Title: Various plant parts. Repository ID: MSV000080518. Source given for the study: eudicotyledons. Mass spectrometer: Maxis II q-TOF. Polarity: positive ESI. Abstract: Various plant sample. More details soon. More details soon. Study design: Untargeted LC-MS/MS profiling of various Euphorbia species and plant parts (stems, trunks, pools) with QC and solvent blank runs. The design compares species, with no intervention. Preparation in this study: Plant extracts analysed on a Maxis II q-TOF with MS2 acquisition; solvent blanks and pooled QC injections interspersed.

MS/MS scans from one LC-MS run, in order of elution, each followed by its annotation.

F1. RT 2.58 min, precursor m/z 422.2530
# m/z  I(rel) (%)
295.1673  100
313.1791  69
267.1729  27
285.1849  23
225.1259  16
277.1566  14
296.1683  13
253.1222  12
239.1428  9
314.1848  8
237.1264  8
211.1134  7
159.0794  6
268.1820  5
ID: Likely formula C23H32O6 ([M+NH4]+, ion C23H36NO6+). Estimated probability 0.95.
Peak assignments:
  313.1791 C20H25O3+ loss of C3H11NO3
  295.1673 C20H23O2+ loss of C3H13NO4
  285.1849 C19H25O2+ loss of C4H11NO4
  277.1566 C20H21O+ loss of C3H15NO5
  225.1259 C16H17O+ loss of C7H19NO5
  211.1134 C15H15O+
  159.0794 C11H11O+
Structure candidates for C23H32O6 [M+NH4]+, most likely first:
  Heptemerone C, COC1C(=O)C2(O)c3occ4c3C(C)(CCC4OC(C)=O)CCC2(C)C1C(C)C, p=0.12
  other, p=0.88

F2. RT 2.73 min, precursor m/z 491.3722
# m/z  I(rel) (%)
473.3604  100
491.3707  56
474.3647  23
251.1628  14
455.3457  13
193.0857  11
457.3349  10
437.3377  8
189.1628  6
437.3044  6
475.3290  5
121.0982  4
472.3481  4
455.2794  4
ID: Tentative composition C30H51O5+. Estimated probability 0.81.
Peak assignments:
  491.3707 C30H51O5+ precursor
  473.3604 C30H49O4+ loss of H2O
  457.3349 C29H45O4+ loss of CH6O
  455.3457 C30H47O3+ loss of 2 H2O
  437.3377 C30H45O2+ loss of 3 H2O
  251.1628 C15H23O3+
  193.0857 C11H13O3+
  189.1628 C14H21+

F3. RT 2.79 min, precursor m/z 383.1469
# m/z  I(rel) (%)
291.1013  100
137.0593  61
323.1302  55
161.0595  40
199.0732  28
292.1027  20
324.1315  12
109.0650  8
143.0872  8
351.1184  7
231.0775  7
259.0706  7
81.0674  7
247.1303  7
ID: The ion is C22H23O6+. Estimated probability 0.99.
Peak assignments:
  351.1184 C21H19O5+ loss of CH4O
  323.1302 C20H19O4+ loss of C2H4O2
  291.1013 C19H15O3+ loss of C3H8O3
  247.1303 C15H19O3+ loss of C7H4O3
  231.0775 C17H11O+ loss of C5H12O5
  199.0732 C13H11O2+ loss of C9H12O4
  161.0595 C10H9O2+
  137.0593 C8H9O2+
  109.0650 C7H9O+

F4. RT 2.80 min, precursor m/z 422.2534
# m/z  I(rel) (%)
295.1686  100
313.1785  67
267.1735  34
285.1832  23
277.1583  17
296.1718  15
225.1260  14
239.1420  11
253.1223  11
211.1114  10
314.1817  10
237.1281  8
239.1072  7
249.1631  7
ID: Likely formula C23H32O6 ([M+NH4]+, ion C23H36NO6+). Estimated probability 0.96.
Peak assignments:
  313.1785 C20H25O3+ loss of C3H11NO3
  295.1686 C20H23O2+ loss of C3H13NO4
  285.1832 C19H25O2+ loss of C4H11NO4
  277.1583 C20H21O+ loss of C3H15NO5
  225.1260 C16H17O+ loss of C7H19NO5
  211.1114 C15H15O+
Structure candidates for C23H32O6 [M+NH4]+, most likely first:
  Heptemerone C, COC1C(=O)C2(O)c3occ4c3C(C)(CCC4OC(C)=O)CCC2(C)C1C(C)C, p=0.12
  other, p=0.88

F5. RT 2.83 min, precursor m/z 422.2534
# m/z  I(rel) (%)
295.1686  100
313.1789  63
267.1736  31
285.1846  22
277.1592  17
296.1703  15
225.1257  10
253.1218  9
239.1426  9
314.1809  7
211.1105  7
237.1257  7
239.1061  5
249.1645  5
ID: Likely formula C23H32O6 ([M+NH4]+, ion C23H36NO6+). Estimated probability 0.96.
Peak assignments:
  313.1789 C20H25O3+ loss of C3H11NO3
  295.1686 C20H23O2+ loss of C3H13NO4
  285.1846 C19H25O2+ loss of C4H11NO4
  277.1592 C20H21O+ loss of C3H15NO5
  225.1257 C16H17O+ loss of C7H19NO5
  211.1105 C15H15O+
Structure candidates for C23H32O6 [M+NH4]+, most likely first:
  Heptemerone C, COC1C(=O)C2(O)c3occ4c3C(C)(CCC4OC(C)=O)CCC2(C)C1C(C)C, p=0.12
  other, p=0.88

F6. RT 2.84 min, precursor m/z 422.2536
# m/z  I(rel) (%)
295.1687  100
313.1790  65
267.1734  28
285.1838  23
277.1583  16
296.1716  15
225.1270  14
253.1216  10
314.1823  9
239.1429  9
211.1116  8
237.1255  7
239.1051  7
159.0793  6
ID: Likely formula C23H32O6 ([M+NH4]+, ion C23H36NO6+). Estimated probability 0.96.
Peak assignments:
  313.1790 C20H25O3+ loss of C3H11NO3
  295.1687 C20H23O2+ loss of C3H13NO4
  285.1838 C19H25O2+ loss of C4H11NO4
  277.1583 C20H21O+ loss of C3H15NO5
  225.1270 C16H17O+ loss of C7H19NO5
  211.1116 C15H15O+
  159.0793 C11H11O+
Structure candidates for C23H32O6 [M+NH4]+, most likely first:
  Heptemerone C, COC1C(=O)C2(O)c3occ4c3C(C)(CCC4OC(C)=O)CCC2(C)C1C(C)C, p=0.12
  other, p=0.88

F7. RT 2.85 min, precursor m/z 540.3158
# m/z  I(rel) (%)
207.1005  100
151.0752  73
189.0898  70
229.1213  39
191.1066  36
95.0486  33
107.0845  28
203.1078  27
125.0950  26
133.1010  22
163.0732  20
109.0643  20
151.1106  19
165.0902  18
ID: Likely formula C28H42O9 ([M+NH4]+, ion C28H46NO9+). Estimated probability 0.95.
Peak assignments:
  229.1213 C15H17O2+
  207.1005 C12H15O3+
  203.1078 C13H15O2+
  191.1066 C12H15O2+
  189.0898 C12H13O2+
  165.0902 C10H13O2+
  163.0732 C10H11O2+
  151.1106 C10H15O+
  151.0752 C9H11O2+
  125.0950 C8H13O+
  109.0643 C7H9O+
  107.0845 C8H11+
  95.0486 C6H7O+

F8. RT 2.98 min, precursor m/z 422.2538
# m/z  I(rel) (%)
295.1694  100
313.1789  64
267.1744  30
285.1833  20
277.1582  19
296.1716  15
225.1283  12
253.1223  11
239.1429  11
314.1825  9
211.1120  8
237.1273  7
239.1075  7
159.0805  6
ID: Likely formula C23H32O6 ([M+NH4]+, ion C23H36NO6+). Estimated probability 0.96.
Peak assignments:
  313.1789 C20H25O3+ loss of C3H11NO3
  295.1694 C20H23O2+ loss of C3H13NO4
  285.1833 C19H25O2+ loss of C4H11NO4
  277.1582 C20H21O+ loss of C3H15NO5
  225.1283 C16H17O+ loss of C7H19NO5
  211.1120 C15H15O+
  159.0805 C11H11O+
Structure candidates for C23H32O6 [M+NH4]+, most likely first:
  Heptemerone C, COC1C(=O)C2(O)c3occ4c3C(C)(CCC4OC(C)=O)CCC2(C)C1C(C)C, p=0.12
  other, p=0.88

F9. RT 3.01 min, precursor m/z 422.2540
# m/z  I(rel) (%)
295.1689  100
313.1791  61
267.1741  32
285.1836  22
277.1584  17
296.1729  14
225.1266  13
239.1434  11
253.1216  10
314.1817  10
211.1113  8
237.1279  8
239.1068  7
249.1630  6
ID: Likely formula C23H32O6 ([M+NH4]+, ion C23H36NO6+). Estimated probability 0.96.
Peak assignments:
  313.1791 C20H25O3+ loss of C3H11NO3
  295.1689 C20H23O2+ loss of C3H13NO4
  285.1836 C19H25O2+ loss of C4H11NO4
  277.1584 C20H21O+ loss of C3H15NO5
  225.1266 C16H17O+ loss of C7H19NO5
  211.1113 C15H15O+
Structure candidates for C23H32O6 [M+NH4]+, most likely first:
  Heptemerone C, COC1C(=O)C2(O)c3occ4c3C(C)(CCC4OC(C)=O)CCC2(C)C1C(C)C, p=0.12
  other, p=0.88

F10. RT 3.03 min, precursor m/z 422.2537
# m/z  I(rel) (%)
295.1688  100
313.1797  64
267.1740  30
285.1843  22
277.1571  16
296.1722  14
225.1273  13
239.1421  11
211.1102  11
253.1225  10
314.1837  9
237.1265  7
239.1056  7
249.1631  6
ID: Likely formula C23H32O6 ([M+NH4]+, ion C23H36NO6+). Estimated probability 0.96.
Peak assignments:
  313.1797 C20H25O3+ loss of C3H11NO3
  295.1688 C20H23O2+ loss of C3H13NO4
  285.1843 C19H25O2+ loss of C4H11NO4
  277.1571 C20H21O+ loss of C3H15NO5
  225.1273 C16H17O+ loss of C7H19NO5
  211.1102 C15H15O+
Structure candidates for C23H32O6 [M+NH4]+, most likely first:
  Heptemerone C, COC1C(=O)C2(O)c3occ4c3C(C)(CCC4OC(C)=O)CCC2(C)C1C(C)C, p=0.12
  other, p=0.88

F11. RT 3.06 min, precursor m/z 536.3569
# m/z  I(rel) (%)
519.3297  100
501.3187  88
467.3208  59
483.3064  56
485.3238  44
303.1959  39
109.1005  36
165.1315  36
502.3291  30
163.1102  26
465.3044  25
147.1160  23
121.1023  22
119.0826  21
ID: The ion is C30H50NO7+. Estimated probability 0.99.
Peak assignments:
  519.3297 C30H47O7+ loss of NH3
  501.3187 C30H45O6+ loss of H2O + NH3
  483.3064 C30H43O5+ loss of 2 H2O + NH3
  465.3044 C30H41O4+ loss of H9NO3
  303.1959 C19H27O3+
  163.1102 C11H15O+
  109.1005 C8H13+

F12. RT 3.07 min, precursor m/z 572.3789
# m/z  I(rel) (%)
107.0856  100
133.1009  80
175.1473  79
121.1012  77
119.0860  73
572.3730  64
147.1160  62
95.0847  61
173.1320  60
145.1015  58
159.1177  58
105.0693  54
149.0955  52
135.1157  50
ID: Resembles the [M+NH4]+ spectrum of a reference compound (C=C1C(OC2OC(CO)C(O)C(O)C2O)CC2C(C)(C)C(O)CCC2(C)C1CCC(C)=CCO, m/z 502.3374); the precursor differs by +C4H6O. 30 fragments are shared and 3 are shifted. Ion C30H54NO9+, neutral C30H50O9. The link is tentative.
Peak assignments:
  572.3730 C30H54NO9+ precursor
  173.1320 C13H17+
  149.0955 C10H13O+
  145.1015 C11H13+
  119.0860 C9H11+
  107.0856 C8H11+
  105.0693 C8H9+
  95.0847 C7H11+

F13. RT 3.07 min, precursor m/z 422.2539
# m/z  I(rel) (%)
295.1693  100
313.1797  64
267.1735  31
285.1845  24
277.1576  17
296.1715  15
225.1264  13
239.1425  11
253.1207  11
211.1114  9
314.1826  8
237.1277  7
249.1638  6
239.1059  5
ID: Likely formula C23H32O6 ([M+NH4]+, ion C23H36NO6+). Estimated probability 0.96.
Peak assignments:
  313.1797 C20H25O3+ loss of C3H11NO3
  295.1693 C20H23O2+ loss of C3H13NO4
  285.1845 C19H25O2+ loss of C4H11NO4
  277.1576 C20H21O+ loss of C3H15NO5
  225.1264 C16H17O+ loss of C7H19NO5
  211.1114 C15H15O+
Structure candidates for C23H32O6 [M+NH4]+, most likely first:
  Heptemerone C, COC1C(=O)C2(O)c3occ4c3C(C)(CCC4OC(C)=O)CCC2(C)C1C(C)C, p=0.12
  other, p=0.88

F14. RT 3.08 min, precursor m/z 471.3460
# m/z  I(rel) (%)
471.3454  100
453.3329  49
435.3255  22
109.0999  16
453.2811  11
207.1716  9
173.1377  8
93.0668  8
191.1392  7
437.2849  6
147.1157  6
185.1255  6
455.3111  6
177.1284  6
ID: The ion is C30H47O4+. Estimated probability 0.97.
Peak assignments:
  471.3454 C30H47O4+ precursor
  455.3111 C29H43O4+ loss of CH4
  453.3329 C30H45O3+ loss of H2O
  435.3255 C30H43O2+ loss of 2 H2O
  207.1716 C14H23O+
  177.1284 C12H17O+
  109.0999 C8H13+

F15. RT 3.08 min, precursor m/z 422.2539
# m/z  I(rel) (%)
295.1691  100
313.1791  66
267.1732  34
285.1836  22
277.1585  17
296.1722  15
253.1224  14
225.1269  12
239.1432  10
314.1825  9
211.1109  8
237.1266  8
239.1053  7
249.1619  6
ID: Likely formula C23H32O6 ([M+NH4]+, ion C23H36NO6+). Estimated probability 0.96.
Peak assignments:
  313.1791 C20H25O3+ loss of C3H11NO3
  295.1691 C20H23O2+ loss of C3H13NO4
  285.1836 C19H25O2+ loss of C4H11NO4
  277.1585 C20H21O+ loss of C3H15NO5
  225.1269 C16H17O+ loss of C7H19NO5
  211.1109 C15H15O+
Structure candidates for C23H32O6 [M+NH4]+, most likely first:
  Heptemerone C, COC1C(=O)C2(O)c3occ4c3C(C)(CCC4OC(C)=O)CCC2(C)C1C(C)C, p=0.12
  other, p=0.88

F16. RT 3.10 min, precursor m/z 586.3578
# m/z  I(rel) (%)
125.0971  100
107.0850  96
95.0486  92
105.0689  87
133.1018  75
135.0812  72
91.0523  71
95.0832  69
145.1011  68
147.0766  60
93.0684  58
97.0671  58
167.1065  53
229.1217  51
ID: Likely formula C30H48O10 ([M+NH4]+, ion C30H52NO10+). Estimated probability 0.94.
Peak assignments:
  229.1217 C15H17O2+
  167.1065 C10H15O2+
  145.1011 C11H13+
  135.0812 C9H11O+
  125.0971 C8H13O+
  107.0850 C8H11+
  105.0689 C8H9+
  95.0486 C6H7O+
  93.0684 C7H9+
  91.0523 C7H7+

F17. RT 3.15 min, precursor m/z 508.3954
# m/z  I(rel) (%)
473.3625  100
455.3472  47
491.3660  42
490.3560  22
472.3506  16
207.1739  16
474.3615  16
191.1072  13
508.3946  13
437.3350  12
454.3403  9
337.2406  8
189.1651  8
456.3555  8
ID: Likely formula C30H50O5 ([M+NH4]+, ion C30H54NO5+). Estimated probability 0.94.
Peak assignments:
  508.3946 C30H54NO5+ precursor
  474.3615 C29H48NO4+ loss of CH6O
  473.3625 C30H49O4+ loss of H2O + NH3
  455.3472 C30H47O3+ loss of 2 H2O + NH3
  337.2406 C20H33O4+ loss of C10H21NO
  207.1739 C14H23O+
  191.1072 C12H15O2+
  189.1651 C14H21+

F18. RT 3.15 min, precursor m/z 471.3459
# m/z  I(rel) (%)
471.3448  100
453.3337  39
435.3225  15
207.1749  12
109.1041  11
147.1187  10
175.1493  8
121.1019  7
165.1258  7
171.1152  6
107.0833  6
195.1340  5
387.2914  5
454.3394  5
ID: The ion is C30H47O4+. Estimated probability 0.93.
Peak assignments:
  471.3448 C30H47O4+ precursor
  453.3337 C30H45O3+ loss of H2O
  435.3225 C30H43O2+ loss of 2 H2O
  387.2914 C25H39O3+ loss of C5H8O
  207.1749 C14H23O+
  171.1152 C13H15+
  165.1258 C11H17O+

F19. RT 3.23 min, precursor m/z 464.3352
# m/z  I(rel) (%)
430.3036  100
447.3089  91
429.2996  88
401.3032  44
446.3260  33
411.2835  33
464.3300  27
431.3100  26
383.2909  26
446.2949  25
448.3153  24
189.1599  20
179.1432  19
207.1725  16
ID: The ion is C27H46NO5+. Estimated probability 0.99.
Peak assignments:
  447.3089 C27H43O5+ loss of NH3
  446.3260 C27H44NO4+ loss of H2O
  429.2996 C27H41O4+ loss of H2O + NH3
  401.3032 C26H41O3+ loss of CH5NO2
  383.2909 C26H39O2+ loss of CH7NO3
  207.1725 C14H23O+
  179.1432 C12H19O+

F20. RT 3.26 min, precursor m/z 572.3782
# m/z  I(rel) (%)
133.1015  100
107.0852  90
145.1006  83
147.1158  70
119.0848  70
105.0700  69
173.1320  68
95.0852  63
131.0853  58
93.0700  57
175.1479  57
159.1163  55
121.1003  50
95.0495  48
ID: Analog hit: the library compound | C=C1C(OC2OC(CO)C(O)C(O)C2O)CC2C(C)(C)C(O)CCC2(C)C1CCC(C)=CCO | [M+NH4]+ | delta +70.0419 | +C4H6O. 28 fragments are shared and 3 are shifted. Likely C30H50O9, observed as [M+NH4]+. The scaffold is a hypothesis.
Peak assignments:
  173.1320 C13H17+
  145.1006 C11H13+
  131.0853 C10H11+
  119.0848 C9H11+
  107.0852 C8H11+
  105.0700 C8H9+
  95.0852 C7H11+
  93.0700 C7H9+

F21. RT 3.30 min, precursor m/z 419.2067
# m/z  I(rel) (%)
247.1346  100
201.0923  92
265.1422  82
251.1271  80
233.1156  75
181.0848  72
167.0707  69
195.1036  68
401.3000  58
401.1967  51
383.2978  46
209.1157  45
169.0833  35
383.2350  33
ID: Likely formula C23H30O7 ([M+H]+, ion C23H31O7+). Estimated probability 0.95.
Peak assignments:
  401.1967 C23H29O6+ loss of H2O
  265.1422 C15H21O4+ loss of C8H10O3
  251.1271 C14H19O4+ loss of C9H12O3
  247.1346 C15H19O3+ loss of C8H12O4
  233.1156 C14H17O3+ loss of C9H14O4
  209.1157 C12H17O3+
  201.0923 C13H13O2+
  181.0848 C10H13O3+
  167.0707 C9H11O3+
Structure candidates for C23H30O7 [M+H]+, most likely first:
  COc1cc(C2OC(c3cc(OC)c(OC)c(OC)c3)C(C)C2C)cc(OC)c1O, p=0.30
  COc1cc(C2OC(c3cc(OC)c(OC)c(OC)c3)C(C)C2C)cc(O)c1OC, p=0.30
  other, p=0.40

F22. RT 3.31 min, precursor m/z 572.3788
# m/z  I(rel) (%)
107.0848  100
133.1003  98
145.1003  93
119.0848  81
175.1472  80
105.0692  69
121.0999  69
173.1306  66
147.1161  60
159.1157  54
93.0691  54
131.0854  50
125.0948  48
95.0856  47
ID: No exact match. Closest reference: a known compound, C=C1C(OC2OC(CO)C(O)C(O)C2O)CC2C(C)(C)C(O)CCC2(C)C1CCC(C)=CCO ([M+NH4]+ 502.3374), shifted by +70.0419 (+C4H6O). (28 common, 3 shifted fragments) So [M+NH4]+ of C30H50O9. The formula is firmer than the structure.
Peak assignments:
  173.1306 C13H17+
  145.1003 C11H13+
  131.0854 C10H11+
  125.0948 C8H13O+
  119.0848 C9H11+
  107.0848 C8H11+
  105.0692 C8H9+
  95.0856 C7H11+
  93.0691 C7H9+

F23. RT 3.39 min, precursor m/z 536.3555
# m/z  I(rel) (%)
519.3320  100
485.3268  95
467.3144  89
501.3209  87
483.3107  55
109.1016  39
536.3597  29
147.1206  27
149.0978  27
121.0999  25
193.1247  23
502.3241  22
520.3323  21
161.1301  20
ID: Likely formula C30H46O7 ([M+NH4]+, ion C30H50NO7+). Estimated probability 0.97.
Peak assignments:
  536.3597 C30H50NO7+ precursor
  519.3320 C30H47O7+ loss of NH3
  501.3209 C30H45O6+ loss of H2O + NH3
  483.3107 C30H43O5+ loss of 2 H2O + NH3
  109.1016 C8H13+

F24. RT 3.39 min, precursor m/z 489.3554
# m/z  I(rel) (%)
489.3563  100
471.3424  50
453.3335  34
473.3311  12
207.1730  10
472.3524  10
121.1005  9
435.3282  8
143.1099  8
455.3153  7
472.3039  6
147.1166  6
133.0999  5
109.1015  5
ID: The ion is C30H49O5+. Estimated probability 0.96.
Peak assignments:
  489.3563 C30H49O5+ precursor
  471.3424 C30H47O4+ loss of H2O
  455.3153 C29H43O4+ loss of CH6O
  453.3335 C30H45O3+ loss of 2 H2O
  435.3282 C30H43O2+ loss of 3 H2O
  207.1730 C14H23O+
  109.1015 C8H13+

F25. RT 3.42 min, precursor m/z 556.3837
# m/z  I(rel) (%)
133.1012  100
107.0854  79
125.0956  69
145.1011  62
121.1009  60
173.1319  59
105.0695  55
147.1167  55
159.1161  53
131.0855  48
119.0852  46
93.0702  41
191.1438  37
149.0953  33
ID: Likely formula C30H50O8 ([M+NH4]+, ion C30H54NO8+). Estimated probability 0.95.
Peak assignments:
  191.1438 C13H19O+
  173.1319 C13H17+
  149.0953 C10H13O+
  145.1011 C11H13+
  131.0855 C10H11+
  125.0956 C8H13O+
  119.0852 C9H11+
  107.0854 C8H11+
  105.0695 C8H9+
  93.0702 C7H9+

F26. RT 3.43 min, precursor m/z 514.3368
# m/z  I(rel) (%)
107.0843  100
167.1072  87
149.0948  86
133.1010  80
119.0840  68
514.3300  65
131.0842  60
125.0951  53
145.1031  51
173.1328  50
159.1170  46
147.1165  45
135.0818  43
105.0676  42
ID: The ion is C27H48NO8+. Estimated probability 0.99.
Peak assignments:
  173.1328 C13H17+
  167.1072 C10H15O2+
  149.0948 C10H13O+
  135.0818 C9H11O+
  131.0842 C10H11+
  125.0951 C8H13O+
  119.0840 C9H11+
  107.0843 C8H11+

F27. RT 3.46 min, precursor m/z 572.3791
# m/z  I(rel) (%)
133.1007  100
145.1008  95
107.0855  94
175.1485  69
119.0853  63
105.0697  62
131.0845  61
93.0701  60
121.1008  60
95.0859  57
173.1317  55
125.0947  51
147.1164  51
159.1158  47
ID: Level 3: related to the [M+NH4]+ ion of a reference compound, C=C1C(OC2OC(CO)C(O)C(O)C2O)CC2C(C)(C)C(O)CCC2(C)C1CCC(C)=CCO, with +C4H6O (+70.0419 Da). 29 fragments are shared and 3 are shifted. That gives C30H50O9 ([M+NH4]+). The formula is firmer than the structure.
Peak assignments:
  173.1317 C13H17+
  145.1008 C11H13+
  131.0845 C10H11+
  125.0947 C8H13O+
  119.0853 C9H11+
  107.0855 C8H11+
  105.0697 C8H9+
  95.0859 C7H11+
  93.0701 C7H9+

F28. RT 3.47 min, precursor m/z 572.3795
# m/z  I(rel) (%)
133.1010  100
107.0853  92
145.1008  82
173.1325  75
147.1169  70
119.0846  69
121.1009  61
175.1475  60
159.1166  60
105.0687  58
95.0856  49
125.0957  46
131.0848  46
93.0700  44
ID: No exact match. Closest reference: a known compound, C=C1C(OC2OC(CO)C(O)C(O)C2O)CC2C(C)(C)C(O)CCC2(C)C1CCC(C)=CCO ([M+NH4]+ 502.3374), shifted by +70.0419 (+C4H6O). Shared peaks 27, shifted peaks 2. Ion C30H54NO9+, neutral C30H50O9. Treat the relationship as a lead only.
Peak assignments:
  173.1325 C13H17+
  145.1008 C11H13+
  131.0848 C10H11+
  125.0957 C8H13O+
  119.0846 C9H11+
  107.0853 C8H11+
  105.0687 C8H9+
  95.0856 C7H11+
  93.0700 C7H9+

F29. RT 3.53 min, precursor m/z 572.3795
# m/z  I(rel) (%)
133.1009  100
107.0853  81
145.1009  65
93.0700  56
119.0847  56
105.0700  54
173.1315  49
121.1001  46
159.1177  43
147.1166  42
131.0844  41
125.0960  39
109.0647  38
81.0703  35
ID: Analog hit: a known compound | C=C1C(OC2OC(CO)C(O)C(O)C2O)CC2C(C)(C)C(O)CCC2(C)C1CCC(C)=CCO | [M+NH4]+ | delta +70.0419 | +C4H6O. (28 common, 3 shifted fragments) Ion C30H54NO9+, neutral C30H50O9. The formula is firmer than the structure.
Peak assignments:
  173.1315 C13H17+
  145.1009 C11H13+
  131.0844 C10H11+
  125.0960 C8H13O+
  119.0847 C9H11+
  107.0853 C8H11+
  105.0700 C8H9+
  93.0700 C7H9+
  81.0703 C6H9+

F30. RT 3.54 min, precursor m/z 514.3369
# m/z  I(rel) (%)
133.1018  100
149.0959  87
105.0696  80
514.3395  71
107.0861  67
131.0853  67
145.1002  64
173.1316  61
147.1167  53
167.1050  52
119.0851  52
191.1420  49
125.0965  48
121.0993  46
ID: The ion is C27H48NO8+. Estimated probability 0.99.
Peak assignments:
  514.3395 C27H48NO8+ precursor
  191.1420 C13H19O+
  173.1316 C13H17+
  167.1050 C10H15O2+
  149.0959 C10H13O+
  145.1002 C11H13+
  131.0853 C10H11+
  125.0965 C8H13O+
  119.0851 C9H11+
  107.0861 C8H11+
  105.0696 C8H9+

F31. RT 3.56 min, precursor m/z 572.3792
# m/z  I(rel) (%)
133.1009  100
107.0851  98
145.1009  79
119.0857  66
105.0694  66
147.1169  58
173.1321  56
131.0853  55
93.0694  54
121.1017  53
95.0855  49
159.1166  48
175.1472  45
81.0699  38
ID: Level 3: related to the [M+NH4]+ ion of a known compound, C=C1C(OC2OC(CO)C(O)C(O)C2O)CC2C(C)(C)C(O)CCC2(C)C1CCC(C)=CCO, with +C4H6O (+70.0419 Da). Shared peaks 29, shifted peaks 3. That gives C30H50O9 ([M+NH4]+). Treat the relationship as a lead only.
Peak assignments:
  173.1321 C13H17+
  145.1009 C11H13+
  131.0853 C10H11+
  119.0857 C9H11+
  107.0851 C8H11+
  105.0694 C8H9+
  95.0855 C7H11+
  93.0694 C7H9+
  81.0699 C6H9+

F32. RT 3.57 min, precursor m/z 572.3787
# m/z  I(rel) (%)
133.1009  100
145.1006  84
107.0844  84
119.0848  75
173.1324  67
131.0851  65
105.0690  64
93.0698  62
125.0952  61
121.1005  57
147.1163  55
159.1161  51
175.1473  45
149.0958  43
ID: Level 3: related to the [M+NH4]+ ion of a known compound, C=C1C(OC2OC(CO)C(O)C(O)C2O)CC2C(C)(C)C(O)CCC2(C)C1CCC(C)=CCO, with +C4H6O (+70.0419 Da). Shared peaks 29, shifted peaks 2. So [M+NH4]+ of C30H50O9. The scaffold is a hypothesis.
Peak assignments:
  173.1324 C13H17+
  149.0958 C10H13O+
  145.1006 C11H13+
  131.0851 C10H11+
  125.0952 C8H13O+
  119.0848 C9H11+
  107.0844 C8H11+
  105.0690 C8H9+
  93.0698 C7H9+

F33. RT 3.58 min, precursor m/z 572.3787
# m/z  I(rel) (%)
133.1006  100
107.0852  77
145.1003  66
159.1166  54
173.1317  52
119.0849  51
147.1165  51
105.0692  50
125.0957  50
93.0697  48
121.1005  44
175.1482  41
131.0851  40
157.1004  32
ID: Level 3: related to the [M+NH4]+ ion of a known compound, C=C1C(OC2OC(CO)C(O)C(O)C2O)CC2C(C)(C)C(O)CCC2(C)C1CCC(C)=CCO, with +C4H6O (+70.0419 Da). (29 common, 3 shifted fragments) Formula C30H50O9, [M+NH4]+. The link is tentative.
Peak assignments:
  173.1317 C13H17+
  157.1004 C12H13+
  145.1003 C11H13+
  131.0851 C10H11+
  125.0957 C8H13O+
  119.0849 C9H11+
  107.0852 C8H11+
  105.0692 C8H9+
  93.0697 C7H9+
